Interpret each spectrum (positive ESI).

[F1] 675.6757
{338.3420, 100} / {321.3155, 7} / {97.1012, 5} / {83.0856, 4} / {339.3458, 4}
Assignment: Ion formula C44H87N2O2+; adduct and structure open. Likely class: Fatty Acyls.
Assigned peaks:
- 83.0856 C6H11+
- 97.1012 C7H13+
- 321.3155 C22H41O+
- 338.3420 C22H44NO+

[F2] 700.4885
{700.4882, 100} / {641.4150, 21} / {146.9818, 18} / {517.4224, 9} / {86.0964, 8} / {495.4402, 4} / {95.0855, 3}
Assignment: C36H72NO8P, seen as [M+Na]+: PC 28:0. Only the total of carbons and double bonds is known. Compound class: phosphatidylcholine.
Assigned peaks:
- 86.0964 C5H12N+
- 146.9818 C2H5NaO4P+
- 495.4402 C31H59O4+
- 517.4224 C31H58NaO4+
- 641.4150 C33H63NaO8P+ loss of C3H9N
- 700.4882 C36H72NNaO8P+ (precursor)

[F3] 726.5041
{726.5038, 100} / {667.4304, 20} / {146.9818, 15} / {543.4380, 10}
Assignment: Lipid PC 30:1 (C38H74NO8P, [M+Na]+); chains and positions are not fixed.
Assigned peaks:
- 146.9818 C2H5NaO4P+
- 543.4380 C33H60NaO4+
- 667.4304 C35H65NaO8P+ loss of C3H9N
- 726.5038 C38H74NNaO8P+ (precursor)

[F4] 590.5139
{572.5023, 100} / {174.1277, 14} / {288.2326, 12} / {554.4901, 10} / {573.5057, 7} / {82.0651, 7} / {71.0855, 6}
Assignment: Ion formula C37H68NO4+; adduct and structure open.
Assigned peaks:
- 71.0855 C5H11+
- 82.0651 C5H8N+
- 174.1277 C12H16N+
- 288.2326 C19H30NO+
- 572.5023 C37H66NO3+ loss of H2O

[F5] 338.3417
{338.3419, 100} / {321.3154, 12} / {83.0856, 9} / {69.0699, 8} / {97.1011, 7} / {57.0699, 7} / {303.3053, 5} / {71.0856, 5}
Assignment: Ion formula C22H44NO+; adduct and structure open. May be an in-source fragment.
Assigned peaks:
- 57.0699 C4H9+
- 69.0699 C5H9+
- 71.0856 C5H11+
- 83.0856 C6H11+
- 97.1011 C7H13+
- 303.3053 C22H39+ loss of H2O + NH3
- 321.3154 C22H41O+ loss of NH3
- 338.3419 C22H44NO+ (precursor)

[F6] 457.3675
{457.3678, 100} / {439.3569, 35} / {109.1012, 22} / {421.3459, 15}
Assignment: Ion formula C30H49O3+; adduct and structure open.
Ranked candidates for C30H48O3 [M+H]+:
- Lucidadiol, CC(=CCCC(C)C1CCC2(C)C3=C(CCC12C)C1(C)CCC(O)C(C)(C)C1CC3=O)CO 11%
- CC(C)=CCCC(C)(O)C1CCC2(C)C3CC=C4C(CCC(O)C4(C)C)C3(C)C(=O)CC12C 6%
- not listed 83%
Assigned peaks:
- 109.1012 C8H13+
- 421.3459 C30H45O+ loss of 2 H2O
- 439.3569 C30H47O2+ loss of H2O
- 457.3678 C30H49O3+ (precursor)

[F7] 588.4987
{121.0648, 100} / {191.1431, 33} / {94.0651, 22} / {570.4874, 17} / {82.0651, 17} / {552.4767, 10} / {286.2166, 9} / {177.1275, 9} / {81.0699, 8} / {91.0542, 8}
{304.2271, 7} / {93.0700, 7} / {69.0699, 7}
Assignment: Ion formula C37H66NO4+; adduct and structure open.
Assigned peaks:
- 69.0699 C5H9+
- 81.0699 C6H9+
- 82.0651 C5H8N+
- 91.0542 C7H7+
- 93.0700 C7H9+
- 94.0651 C6H8N+
- 121.0648 C8H9O+
- 177.1275 C12H17O+
- 191.1431 C13H19O+
- 286.2166 C19H28NO+
- 304.2271 C19H30NO2+
- 552.4767 C37H62NO2+ loss of 2 H2O
- 570.4874 C37H64NO3+ loss of H2O

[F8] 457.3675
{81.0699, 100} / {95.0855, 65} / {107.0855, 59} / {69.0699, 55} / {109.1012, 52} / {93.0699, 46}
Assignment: Ion formula C30H49O3+; adduct and structure open.
Assigned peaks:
- 69.0699 C5H9+
- 81.0699 C6H9+
- 93.0699 C7H9+
- 95.0855 C7H11+
- 107.0855 C8H11+
- 109.1012 C8H13+

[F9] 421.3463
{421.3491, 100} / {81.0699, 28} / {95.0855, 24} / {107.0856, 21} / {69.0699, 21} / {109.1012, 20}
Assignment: Unassigned.

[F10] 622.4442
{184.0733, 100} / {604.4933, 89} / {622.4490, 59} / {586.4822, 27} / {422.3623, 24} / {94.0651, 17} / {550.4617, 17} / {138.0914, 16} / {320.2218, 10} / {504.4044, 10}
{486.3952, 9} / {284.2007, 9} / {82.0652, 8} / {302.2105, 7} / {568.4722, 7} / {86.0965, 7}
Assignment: [M+H]+ of PC 24:0, C32H64NO8P (rule-based lipid annotation).
Assigned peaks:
- 82.0652 C5H8N+
- 86.0965 C5H12N+
- 94.0651 C6H8N+
- 138.0914 C8H12NO+
- 184.0733 C5H15NO4P+
- 284.2007 C19H26NO+
- 302.2105 C19H28NO2+
- 320.2218 C19H30NO3+
- 422.3623 C26H48NO3+
- 486.3952 C31H52NO3+
- 504.4044 C31H54NO4+
- 622.4490 C32H65NO8P+ (precursor)

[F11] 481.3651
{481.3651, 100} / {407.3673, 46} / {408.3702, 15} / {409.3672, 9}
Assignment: Ion formula C30H50NaO3+; adduct and structure open. This ion alone may not settle the call.
Assigned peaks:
- 407.3673 C30H47+ loss of H3NaO3
- 409.3672 C26H49O3+ loss of C4HNa
- 481.3651 C30H50NaO3+ (precursor)

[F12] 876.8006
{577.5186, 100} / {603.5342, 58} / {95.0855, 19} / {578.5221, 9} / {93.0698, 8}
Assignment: Lipid: TG 52:2 (C55H102O6, [M+NH4]+). Only the total of carbons and double bonds is known.
Assigned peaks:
- 93.0698 C7H9+
- 95.0855 C7H11+
- 577.5186 C37H69O4+
- 603.5342 C39H71O4+

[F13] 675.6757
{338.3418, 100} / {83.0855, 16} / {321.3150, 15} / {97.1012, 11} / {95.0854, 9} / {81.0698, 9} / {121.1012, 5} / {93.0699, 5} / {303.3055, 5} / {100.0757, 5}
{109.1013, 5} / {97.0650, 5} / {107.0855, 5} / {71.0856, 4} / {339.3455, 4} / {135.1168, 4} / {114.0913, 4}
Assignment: Ion formula C44H87N2O2+; adduct and structure open. Likely class: Fatty Acyls.
Assigned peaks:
- 71.0856 C5H11+
- 81.0698 C6H9+
- 83.0855 C6H11+
- 93.0699 C7H9+
- 95.0854 C7H11+
- 97.0650 C6H9O+
- 97.1012 C7H13+
- 100.0757 C5H10NO+
- 107.0855 C8H11+
- 109.1013 C8H13+
- 114.0913 C6H12NO+
- 121.1012 C9H13+
- 135.1168 C10H15+
- 303.3055 C22H39+
- 321.3150 C22H41O+
- 338.3418 C22H44NO+

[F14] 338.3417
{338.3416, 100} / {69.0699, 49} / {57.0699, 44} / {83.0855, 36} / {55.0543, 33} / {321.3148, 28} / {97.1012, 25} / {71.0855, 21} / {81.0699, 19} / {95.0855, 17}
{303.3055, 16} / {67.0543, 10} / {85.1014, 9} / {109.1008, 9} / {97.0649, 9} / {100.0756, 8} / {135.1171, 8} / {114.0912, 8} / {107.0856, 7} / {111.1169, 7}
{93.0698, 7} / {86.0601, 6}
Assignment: [M+H]+ of C22H43NO. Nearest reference: FA 22:1 amide; the fit is partial. Class: fatty acid amide.
Assigned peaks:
- 55.0543 C4H7+
- 57.0699 C4H9+
- 69.0699 C5H9+
- 71.0855 C5H11+
- 81.0699 C6H9+
- 83.0855 C6H11+
- 93.0698 C7H9+
- 95.0855 C7H11+
- 97.1012 C7H13+
- 100.0756 C5H10NO+
- 107.0856 C8H11+
- 109.1008 C8H13+
- 111.1169 C8H15+
- 114.0912 C6H12NO+
- 135.1171 C10H15+
- 303.3055 C22H39+ loss of H2O + NH3
- 321.3148 C22H41O+ loss of NH3
- 338.3416 C22H44NO+ (precursor)

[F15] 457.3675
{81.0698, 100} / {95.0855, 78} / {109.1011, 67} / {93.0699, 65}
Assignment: Ion formula C30H49O3+; adduct and structure open.
Assigned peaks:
- 81.0698 C6H9+
- 93.0699 C7H9+
- 95.0855 C7H11+
- 109.1011 C8H13+

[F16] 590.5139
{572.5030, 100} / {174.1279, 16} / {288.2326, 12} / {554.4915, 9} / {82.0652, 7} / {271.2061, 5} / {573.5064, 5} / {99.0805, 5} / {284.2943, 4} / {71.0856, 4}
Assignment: Ion formula C37H68NO4+; adduct and structure open.
Assigned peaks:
- 71.0856 C5H11+
- 82.0652 C5H8N+
- 99.0805 C6H11O+
- 174.1279 C12H16N+
- 271.2061 C19H27O+
- 284.2943 C18H38NO+
- 288.2326 C19H30NO+
- 554.4915 C37H64NO2+ loss of 2 H2O
- 572.5030 C37H66NO3+ loss of H2O

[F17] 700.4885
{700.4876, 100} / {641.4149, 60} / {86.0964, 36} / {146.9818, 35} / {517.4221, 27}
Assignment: C36H72NNaO8P+; most likely C36H72NO8P as [M+Na]+. No structure assigned. Likely class: Glycerophospholipids.
Assigned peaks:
- 86.0964 C5H12N+
- 146.9818 C2H5NaO4P+
- 517.4221 C31H58NaO4+
- 641.4149 C33H63NaO8P+ loss of C3H9N
- 700.4876 C36H72NNaO8P+ (precursor)

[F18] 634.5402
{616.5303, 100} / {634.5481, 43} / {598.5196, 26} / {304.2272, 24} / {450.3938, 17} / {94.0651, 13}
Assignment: C39H72NO5+; most likely C39H71NO5 as [M+H]+. No structure assigned.
Assigned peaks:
- 94.0651 C6H8N+
- 304.2272 C19H30NO2+
- 450.3938 C28H52NO3+
- 598.5196 C39H68NO3+ loss of 2 H2O
- 616.5303 C39H70NO4+ loss of H2O
- 634.5481 C39H72NO5+ (precursor)

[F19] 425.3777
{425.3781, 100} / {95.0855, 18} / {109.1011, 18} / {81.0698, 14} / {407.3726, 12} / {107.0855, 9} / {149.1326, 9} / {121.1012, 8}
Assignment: Ion formula C30H49O+; adduct and structure open. Likely class: Prenol lipids.
Assigned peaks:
- 81.0698 C6H9+
- 95.0855 C7H11+
- 107.0855 C8H11+
- 109.1011 C8H13+
- 121.1012 C9H13+
- 149.1326 C11H17+
- 425.3781 C30H49O+ (precursor)

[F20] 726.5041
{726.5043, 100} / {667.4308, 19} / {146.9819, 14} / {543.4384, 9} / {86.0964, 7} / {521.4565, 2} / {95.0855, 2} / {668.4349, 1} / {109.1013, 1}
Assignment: Lipid PC 30:1 (C38H74NO8P, [M+Na]+); chains and positions are not fixed.
Assigned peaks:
- 86.0964 C5H12N+
- 95.0855 C7H11+
- 109.1013 C8H13+
- 146.9819 C2H5NaO4P+
- 521.4565 C33H61O4+
- 543.4384 C33H60NaO4+
- 667.4308 C35H65NaO8P+ loss of C3H9N
- 726.5043 C38H74NNaO8P+ (precursor)

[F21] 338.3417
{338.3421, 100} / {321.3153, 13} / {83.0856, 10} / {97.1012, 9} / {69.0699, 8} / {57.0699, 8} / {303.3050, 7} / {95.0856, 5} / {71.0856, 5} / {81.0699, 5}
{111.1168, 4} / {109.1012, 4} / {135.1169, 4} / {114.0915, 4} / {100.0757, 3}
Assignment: Ion formula C22H44NO+; adduct and structure open. Likely class: Fatty Acyls. May be an in-source fragment.
Assigned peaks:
- 57.0699 C4H9+
- 69.0699 C5H9+
- 71.0856 C5H11+
- 81.0699 C6H9+
- 83.0856 C6H11+
- 95.0856 C7H11+
- 97.1012 C7H13+
- 100.0757 C5H10NO+
- 109.1012 C8H13+
- 111.1168 C8H15+
- 114.0915 C6H12NO+
- 135.1169 C10H15+
- 303.3050 C22H39+ loss of H2O + NH3
- 321.3153 C22H41O+ loss of NH3
- 338.3421 C22H44NO+ (precursor)

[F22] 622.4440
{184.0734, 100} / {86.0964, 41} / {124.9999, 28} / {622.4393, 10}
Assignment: Ion formula C32H65NO8P+; adduct and structure open. Likely class: Glycerophospholipids.
Assigned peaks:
- 86.0964 C5H12N+
- 124.9999 C2H6O4P+
- 184.0734 C5H15NO4P+
- 622.4393 C32H65NO8P+ (precursor)
